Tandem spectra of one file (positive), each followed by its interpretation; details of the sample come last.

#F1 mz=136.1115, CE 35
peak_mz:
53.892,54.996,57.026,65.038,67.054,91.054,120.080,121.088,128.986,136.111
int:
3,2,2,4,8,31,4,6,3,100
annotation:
-,-,-,C5H5+ loss of C4H9N,C5H7+ loss of C4H7N,C7H7+ loss of C2H7N,C8H10N+ loss of CH4,C8H11N+•,-,precursor
Interpretation: The ion is C9H14N+. tR 3.1 min.

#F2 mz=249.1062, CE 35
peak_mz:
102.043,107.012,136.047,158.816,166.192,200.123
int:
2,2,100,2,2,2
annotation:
-,-,C4H7N3NaO+,-,-,-
Interpretation: The ion is C8H14N6NaO2+. Another ion of the same compound would help confirm this. tR 5.2 min.

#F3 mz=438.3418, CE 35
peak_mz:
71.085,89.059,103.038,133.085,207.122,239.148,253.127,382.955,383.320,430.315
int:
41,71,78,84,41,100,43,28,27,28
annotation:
C5H11+,C4H9O2+,C4H7O3+,C6H13O3+,C9H19O5+,C10H23O6+,C10H21O7+,-,-,-
Interpretation: C22H48NO7+; most likely C22H44O7 as [M+NH4]+. No structure assigned. tR 2.0 min.
Possible structures for C22H44O7 [M+NH4]+ (probability): 3,6,9,12,15-Pentaoxaheptacosanoicacid, CCCCCCCCCCCCOCCOCCOCCOCCOCC(=O)O: 13%; CCCCCCCCOCCOCCOCCOCCOCC(=O)OC(C)(C)C: 4%; not listed: 83%

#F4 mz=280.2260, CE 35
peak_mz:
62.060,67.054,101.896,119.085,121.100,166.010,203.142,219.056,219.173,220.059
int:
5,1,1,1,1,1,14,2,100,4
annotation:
C2H8NO+,-,-,-,-,-,C14H19O+ loss of C3H11NO,-,C15H23O+ loss of C2H7NO,-
Interpretation: The ion is C17H30NO2+. Class: Benzene and substituted derivatives. tR 2.7 min.

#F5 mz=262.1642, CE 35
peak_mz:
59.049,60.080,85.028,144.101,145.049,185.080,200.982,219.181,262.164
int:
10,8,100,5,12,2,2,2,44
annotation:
C3H7O+,C3H10N+,C4H5O2+,C7H14NO2+,C6H9O4+,-,-,-,precursor
Interpretation: acylcarnitine; CAR 5:0;O; C12H23NO5; [M+H]+. The places of the oxygens and of any double bond are not determined. tR 7.0 min.

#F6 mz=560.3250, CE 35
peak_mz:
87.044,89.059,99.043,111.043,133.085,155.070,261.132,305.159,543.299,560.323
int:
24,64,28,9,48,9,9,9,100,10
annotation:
C4H7O2+,C4H9O2+,C5H7O2+,C6H7O2+,C6H13O3+,C8H11O3+,C12H21O6+,C14H25O7+,C24H47O13+ loss of NH3,precursor
Interpretation: C24H50NO13+; most likely C24H46O13 as [M+NH4]+. No structure assigned. tR 2.7 min.

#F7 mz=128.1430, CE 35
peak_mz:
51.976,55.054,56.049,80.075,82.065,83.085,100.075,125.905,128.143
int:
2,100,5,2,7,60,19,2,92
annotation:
-,C4H7+ loss of C4H11N,C3H6N+ loss of C5H12,-,-,C6H11+ loss of C2H7N,-,-,precursor
Interpretation: The ion is C8H18N+. tR 3.2 min.

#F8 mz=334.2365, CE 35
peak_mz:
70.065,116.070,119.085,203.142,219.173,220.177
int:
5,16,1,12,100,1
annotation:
C4H8N+,C5H10NO2+,-,C14H19O+,C15H23O+,-
Interpretation: C20H32NO3+; most likely C20H31NO3 as [M+H]+. No structure assigned. tR 2.6 min.
Possible structures for C20H31NO3 [M+H]+ (probability): CC(C)(C)c1cc(CN2CCCC2C(=O)O)cc(C(C)(C)C)c1O (in silico): 22%; not listed: 78%

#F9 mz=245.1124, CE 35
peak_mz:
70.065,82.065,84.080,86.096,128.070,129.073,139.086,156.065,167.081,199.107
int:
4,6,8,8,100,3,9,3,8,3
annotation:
C4H8N+,C5H8N+,C5H10N+,C5H12N+,C6H10NO2+,-,C7H11N2O+,-,C8H11N2O2+ loss of C2H6O3,-
Interpretation: C10H17N2O5+; most likely C10H16N2O5 as [M+H]+. No structure assigned. tR 2.6 min.

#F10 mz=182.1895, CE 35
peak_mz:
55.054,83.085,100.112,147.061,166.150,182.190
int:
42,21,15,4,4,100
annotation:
C4H7+,C6H11+ loss of C6H13N,C6H14N+ loss of C6H10,-,-,precursor
Interpretation: C12H24N+; most likely C12H23N as [M+H]+. No structure assigned. tR 2.7 min.
Possible structures for C12H23N [M+H]+ (probability): Dicyclohexylamine, C1CCC(NC2CCCCC2)CC1: 48%; N-(3-cyclopropylpropyl)cyclohexanamine, C1CCC(NCCCC2CC2)CC1: 4%; not listed: 48%

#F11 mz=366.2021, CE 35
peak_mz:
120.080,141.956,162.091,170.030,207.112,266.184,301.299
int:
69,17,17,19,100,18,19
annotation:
C8H10N+,-,C10H12NO+,-,C11H15N2O2+,C14H24N3O2+,-
Interpretation: C18H28N3O5+; most likely C18H27N3O5 as [M+H]+. No structure assigned. tR 7.4 min.
Possible structures for C18H27N3O5 [M+H]+ (probability): Ser-Phe-Ile, CCC(C)C(NC(=O)C(Cc1ccccc1)NC(=O)C(N)CO)C(=O)O: 10%; Ser-Phe-Leu, CC(C)CC(NC(=O)C(Cc1ccccc1)NC(=O)C(N)CO)C(=O)O: 9%; not listed: 81%

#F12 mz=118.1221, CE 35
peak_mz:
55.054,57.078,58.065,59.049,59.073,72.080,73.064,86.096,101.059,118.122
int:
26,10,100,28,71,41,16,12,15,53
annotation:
C4H7+ loss of C2H9NO,-,C3H8N+ loss of C3H8O,C3H7O+ loss of C3H9N,-,C4H10N+ loss of C2H6O,C4H9O+ loss of C2H7N,C5H12N+ loss of CH4O,-,precursor
Interpretation: The ion is C6H16NO+. tR 4.9 min.

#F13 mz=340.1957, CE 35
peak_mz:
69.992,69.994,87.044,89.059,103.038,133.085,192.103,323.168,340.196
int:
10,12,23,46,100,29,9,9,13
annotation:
-,-,C4H7O2+,C4H9O2+,C4H7O3+,C6H13O3+,-,C14H27O8+ loss of NH3,precursor
Interpretation: The ion is C14H30NO8+. tR 2.5 min.
Possible structures for C14H26O8 [M+NH4]+ (probability): 1,4,7,10,13,16,19-heptaoxacyclohenicosan-2-one, O=C1COCCOCCOCCOCCOCCOCCO1: 13%; C=COCCOCCOCCOCCOCCOCC(=O)O: 5%; CC(C)(C)OC(=O)COCCOCCOCCOCC(=O)O: 3%; not listed: 79%

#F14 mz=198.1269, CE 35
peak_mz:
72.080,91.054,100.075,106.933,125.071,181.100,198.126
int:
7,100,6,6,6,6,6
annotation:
C4H10N+,C7H7+,-,-,-,C14H13+ loss of NH3,precursor
Interpretation: The ion is C14H16N+. tR 2.8 min.

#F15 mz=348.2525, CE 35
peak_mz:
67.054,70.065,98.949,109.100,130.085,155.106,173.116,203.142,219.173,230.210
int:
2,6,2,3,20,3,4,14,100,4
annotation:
-,C4H8N+,-,-,C6H12NO2+,-,-,C14H19O+,C15H23O+,C13H28NO2+
Interpretation: Best ion formula, uncertain: C21H34NO3+. tR 2.3 min.

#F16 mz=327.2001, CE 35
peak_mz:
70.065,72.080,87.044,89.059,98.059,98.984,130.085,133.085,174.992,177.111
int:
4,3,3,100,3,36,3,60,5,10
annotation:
-,-,-,C4H9O2+ (*CCOCCO),-,-,-,C6H13O3+ (*CCOCCOCCO),-,C8H17O4+ (*CCOCCOCCOCCO)
Interpretation: Best structure, with high confidence: heptaethylene glycol, OCCOCCOCCOCCOCCOCCOCCO (C14H30O8, [M+H]+). Class: Organooxygen compounds. tR 2.6 min.
Possible structures for C14H30O8 [M+H]+ (probability): heptaethylene glycol, OCCOCCOCCOCCOCCOCCOCCO: 96%; not listed: 4%

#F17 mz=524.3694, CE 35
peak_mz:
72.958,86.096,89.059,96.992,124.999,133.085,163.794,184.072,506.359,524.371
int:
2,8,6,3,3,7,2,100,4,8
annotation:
-,C5H12N+,-,-,-,-,-,C5H15NO4P+,-,precursor
Interpretation: The ion is C26H55NO7P+. tR 3.7 min.

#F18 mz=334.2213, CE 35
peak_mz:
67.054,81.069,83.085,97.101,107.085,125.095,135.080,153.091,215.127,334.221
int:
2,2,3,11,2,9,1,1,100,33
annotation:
-,-,-,C7H13+,-,C8H13O+,-,-,C11H19O4+,precursor
Interpretation: Precursor ion composition C16H32NO6+; no structure assigned. tR 3.9 min.

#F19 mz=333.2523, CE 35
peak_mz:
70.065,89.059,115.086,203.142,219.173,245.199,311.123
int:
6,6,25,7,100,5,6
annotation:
C4H8N+,-,C5H11N2O+,C14H19O+,C15H23O+,C16H25N2+ loss of C4H8O2,-
Interpretation: C20H33N2O2+; most likely C20H32N2O2 as [M+H]+. No structure assigned. tR 2.5 min.

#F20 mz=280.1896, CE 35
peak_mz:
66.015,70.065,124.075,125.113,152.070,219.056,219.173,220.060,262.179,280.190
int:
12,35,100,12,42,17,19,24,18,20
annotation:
-,C4H8N+,C7H10NO+,-,C8H10NO2+,-,C15H23O+ loss of CH3NO2,-,C16H24NO2+ loss of H2O,precursor
Interpretation: The ion is C16H26NO3+. tR 2.8 min.

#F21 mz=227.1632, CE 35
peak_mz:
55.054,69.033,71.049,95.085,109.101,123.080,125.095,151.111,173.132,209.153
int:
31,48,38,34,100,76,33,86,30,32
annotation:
C4H7+,C4H5O+,C4H7O+,C7H11+,C8H13+,C8H11O+,C8H13O+,C10H15O+ loss of C3H8O2,C13H17+ loss of 3 H2O,C13H21O2+ loss of H2O
Interpretation: The ion is C13H23O3+. tR 2.0 min.

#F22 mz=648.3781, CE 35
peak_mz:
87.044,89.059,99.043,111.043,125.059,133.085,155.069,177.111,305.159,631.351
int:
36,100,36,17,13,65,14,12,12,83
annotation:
C4H7O2+,C4H9O2+,C5H7O2+,C6H7O2+,C7H9O2+,C6H13O3+,C8H11O3+,C8H17O4+,C14H25O7+,C28H55O15+ loss of NH3
Interpretation: C28H58NO15+; most likely C28H54O15 as [M+NH4]+. No structure assigned. tR 2.7 min.
Possible structures for C28H54O15 [M+NH4]+ (probability): OCCOCCOCCOCCOCCOCCOC1COC2C(OCCOCCOCCOCCOCCO)COC12 (in silico): 14%; not listed: 86%

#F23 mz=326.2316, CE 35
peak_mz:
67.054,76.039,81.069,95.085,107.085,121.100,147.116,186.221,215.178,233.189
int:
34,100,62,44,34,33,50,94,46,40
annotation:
C5H7+,C2H6NO2+,C6H9+,C7H11+,C8H11+,C9H13+,C11H15+,C12H28N+,C16H23+,C16H25O+ loss of C2H7NO3
Interpretation: The ion is C18H32NO4+. tR 2.6 min.

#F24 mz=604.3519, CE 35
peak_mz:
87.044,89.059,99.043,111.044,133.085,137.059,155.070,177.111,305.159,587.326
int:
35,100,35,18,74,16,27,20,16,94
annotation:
C4H7O2+,C4H9O2+,C5H7O2+,C6H7O2+,C6H13O3+,C8H9O2+,C8H11O3+,C8H17O4+,C14H25O7+,C26H51O14+ loss of NH3
Interpretation: C26H54NO14+; most likely C26H50O14 as [M+NH4]+. No structure assigned. tR 2.7 min.

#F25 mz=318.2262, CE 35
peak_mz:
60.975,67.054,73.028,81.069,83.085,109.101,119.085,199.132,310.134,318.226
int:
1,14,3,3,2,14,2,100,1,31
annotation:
-,C5H7+,-,-,-,C8H13+,-,C11H19O3+,-,precursor
Interpretation: Formula only (level 4): ion C16H32NO5+; adduct uncertain. tR 3.1 min.

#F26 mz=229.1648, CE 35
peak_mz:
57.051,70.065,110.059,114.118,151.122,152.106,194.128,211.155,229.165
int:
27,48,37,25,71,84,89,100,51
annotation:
-,C4H8N+,C6H8NO+,-,C9H15N2+ loss of CH6N2O2,C9H14NO+ loss of CH7N3O,C10H16N3O+ loss of H2O + NH3,C10H19N4O+ loss of H2O,precursor
Interpretation: The ion is C10H21N4O2+. tR 7.5 min.

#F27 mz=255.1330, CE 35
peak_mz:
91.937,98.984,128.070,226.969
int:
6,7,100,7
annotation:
-,-,C6H10NO2+,-
Interpretation: The ion is C12H19N2O4+. tR 2.8 min.

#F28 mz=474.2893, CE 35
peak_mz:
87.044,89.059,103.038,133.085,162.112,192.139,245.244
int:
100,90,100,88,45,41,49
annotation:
C4H7O2+,C4H9O2+,C4H7O3+,C6H13O3+,C7H16NO3+,-,-
Interpretation: The ion is C20H44NO11+. tR 3.2 min.

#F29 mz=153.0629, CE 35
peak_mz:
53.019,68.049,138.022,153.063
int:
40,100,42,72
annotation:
-,C4H6N+ loss of CH4NNaO2,-,precursor
Interpretation: The ion is C5H10N2NaO2+. Another ion of the same compound would help confirm this. tR 4.1 min.

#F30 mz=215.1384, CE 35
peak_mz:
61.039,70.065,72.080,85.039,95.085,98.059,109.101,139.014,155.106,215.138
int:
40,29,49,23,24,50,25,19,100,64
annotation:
-,C4H8N+,C4H10N+,C3H5N2O+,C7H11+,C5H8NO+,C8H13+,-,C9H15O2+ loss of CH4N2O,precursor
Interpretation: C10H19N2O3+; most likely C10H18N2O3 as [M+H]+. No structure assigned. tR 3.7 min.
Possible structures for C10H18N2O3 [M+H]+ (probability): Dethiobiotin, CC1NC(=O)NC1CCCCCC(=O)O: 35%; COC(=O)CC1NC(=O)NC1CC(C)C: 5%; CCCCCCC(=O)CC(=O)NC(N)=O (in silico): 4%; not listed: 56%

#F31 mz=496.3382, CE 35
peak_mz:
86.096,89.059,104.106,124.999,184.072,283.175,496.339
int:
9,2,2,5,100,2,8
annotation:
C5H12N+,-,-,C2H6O4P+,C5H15NO4P+,-,precursor
Interpretation: The ion is C24H51NO7P+. tR 4.0 min.

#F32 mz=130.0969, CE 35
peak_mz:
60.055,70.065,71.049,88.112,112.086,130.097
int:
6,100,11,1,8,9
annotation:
-,C4H8N+ loss of CH4N2O,C4H7O+ loss of CH5N3,-,C5H10N3+ loss of H2O,precursor
Interpretation: C5H12N3O+; most likely C5H11N3O as [M+H]+. No structure assigned. tR 6.1 min.
Possible structures for C5H11N3O [M+H]+ (probability): 4-guanidinobutanal, N=C(N)NCCCC=O: 30%; 2-hydroxypyrrolidine-1-carboximidamide, N=C(N)N1CCCC1O: 15%; not listed: 55%

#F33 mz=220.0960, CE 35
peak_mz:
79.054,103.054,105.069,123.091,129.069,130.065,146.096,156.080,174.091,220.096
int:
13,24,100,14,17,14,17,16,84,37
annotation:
C6H7+,C8H7+,C8H9+,-,C10H9+ loss of C2H5NO3,C9H8N+ loss of C3H6O3,C10H12N+ loss of C2H2O3,C11H10N+ loss of CH2O2 + H2O,C11H12NO+ loss of CH2O2,precursor
Interpretation: The ion is C12H14NO3+. tR 2.8 min.

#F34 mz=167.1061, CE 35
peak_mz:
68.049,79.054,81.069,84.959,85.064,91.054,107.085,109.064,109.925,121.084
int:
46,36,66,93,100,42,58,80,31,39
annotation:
-,C6H7+ loss of C4H8O2,C6H9+ loss of C4H6O2,-,C5H9O+ loss of C5H6O,C7H7+ loss of C3H8O2,C8H11+ loss of C2H4O2,C7H9O+ loss of C3H6O,-,-
Interpretation: The ion is C10H15O2+. tR 2.8 min.

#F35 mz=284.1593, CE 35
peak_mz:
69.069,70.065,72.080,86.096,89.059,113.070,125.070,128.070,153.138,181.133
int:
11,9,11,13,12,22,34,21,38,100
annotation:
C5H9+,C4H8N+,C4H10N+,C5H12N+,C4H9O2+,C5H9N2O+,C6H9N2O+,C6H10NO2+,C9H17N2+,C10H17N2O+
Interpretation: The ion is C13H22N3O4+. Another ion of the same compound would help confirm this. tR 2.6 min.

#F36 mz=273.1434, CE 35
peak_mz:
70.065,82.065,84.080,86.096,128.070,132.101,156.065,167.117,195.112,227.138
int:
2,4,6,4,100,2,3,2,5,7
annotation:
-,-,C5H10N+,C5H12N+,C6H10NO2+,-,-,-,C10H15N2O2+ loss of C2H6O3,C11H19N2O3+ loss of CH2O2
Interpretation: C12H21N2O5+; most likely C12H20N2O5 as [M+H]+. No structure assigned. tR 2.4 min.
Possible structures for C12H20N2O5 [M+H]+ (probability): COC(=O)N1CCCC1C(=O)NC(C(=O)O)C(C)C (in silico): 22%; not listed: 78%

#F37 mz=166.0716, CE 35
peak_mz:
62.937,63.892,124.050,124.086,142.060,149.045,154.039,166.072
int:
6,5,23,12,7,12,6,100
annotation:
-,-,C5H6N3O+ loss of CH2N2,-,-,C6H5N4O+ loss of NH3,-,precursor
Interpretation: C6H8N5O+; most likely C6H7N5O as [M+H]+. No structure assigned. tR 5.9 min.
Possible structures for C6H7N5O [M+H]+ (probability): 7-MeG, Cn1cnc2nc(N)nc(O)c21: 49%; 9-Methylguanine, Cn1cnc2c(O)nc(N)nc21: 9%; not listed: 42%

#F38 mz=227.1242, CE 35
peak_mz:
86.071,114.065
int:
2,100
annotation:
-,C4H8N3O+
Interpretation: The ion is C8H15N6O2+. tR 5.1 min.

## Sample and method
Sample origin: Homo sapiens
MS platform: Obitrap ID-X Tribrid
Sample: decomposition stage: Fresh; material: tibial bone; method: HILIC, positive ESI, metabolomics; clinical group: deceased body donor; time: 2-10 days (fresh, pre-placement)
Project: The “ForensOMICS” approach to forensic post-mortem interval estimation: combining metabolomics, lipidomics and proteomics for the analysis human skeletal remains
